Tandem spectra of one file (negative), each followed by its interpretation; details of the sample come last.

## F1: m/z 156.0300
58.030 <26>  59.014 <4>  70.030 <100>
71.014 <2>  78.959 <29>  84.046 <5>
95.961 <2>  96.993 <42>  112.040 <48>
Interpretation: Ion C6H6NO4-, likely [M-H]- of C6H7NO4; structure open. RT 9.2 min. CE 40.
Ranked candidates for C6H7NO4 [M-H]-: N-(2,5-dioxooxolan-3-yl)acetamide, CC(=O)NC1CC(=O)OC1=O 0.18; CC(=O)NC(=O)C=CC(=O)O (in silico) 0.04; CC(=O)N1C(=O)CC1C(=O)O (in silico) 0.03; other 0.75
Fragment ions: 58.030 C2H4NO- loss of C4H2O3; 59.014 C2H3O2- loss of C4H3NO2; 70.030 C3H4NO- loss of C3H2O3; 84.046 C4H6NO- loss of C2O3; 96.993 C4HO3- loss of C2H5NO; 112.040 C5H6NO2- loss of CO2

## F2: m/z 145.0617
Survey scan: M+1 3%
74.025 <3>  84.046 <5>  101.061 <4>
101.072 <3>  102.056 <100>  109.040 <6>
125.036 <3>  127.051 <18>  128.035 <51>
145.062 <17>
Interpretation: C5H10N2O3, seen as [M-H]-; assigned to Glutamine, NC(=O)CCC(N)C(=O)O. Likely class: Carboxylic acids and derivatives. RT 9.2 min. CE 40.
Ranked candidates for C5H10N2O3 [M-H]-: Glutamine, NC(=O)CCC(N)C(=O)O 0.90; other 0.10
Fragment ions: 84.046 C4H6NO- loss of CH3NO2; 102.056 C4H8NO2- loss of HNCO; 109.040 C5H5N2O- loss of 2 H2O; 127.051 C5H7N2O2- loss of H2O; 128.035 C5H6NO3- loss of NH3; 145.062 C5H9N2O3- precursor

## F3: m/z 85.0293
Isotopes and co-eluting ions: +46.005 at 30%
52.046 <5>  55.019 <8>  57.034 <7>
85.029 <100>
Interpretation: Ion C4H5O2-, likely [M-H]- of C4H6O2; structure open. RT 9.3 min. CE 40.
Ranked candidates for C4H6O2 [M-H]-: Methacrylic acid, C=C(C)C(=O)O 0.24; Cyclopropane carboxylic acid, O=C(O)C1CC1 0.10; 1-(oxiran-2-yl)ethenol, C=C(O)C1CO1 0.06; other 0.60
Fragment ions: 55.019 C3H3O- loss of CH2O; 57.034 C3H5O- loss of CO; 85.029 C4H5O2- precursor

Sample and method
Mass spectrometer: Thermo Q Exactive HF-X Orbitrap
Run type: pooled QC
Method: data-dependent MS/MS, negative mode
Sample: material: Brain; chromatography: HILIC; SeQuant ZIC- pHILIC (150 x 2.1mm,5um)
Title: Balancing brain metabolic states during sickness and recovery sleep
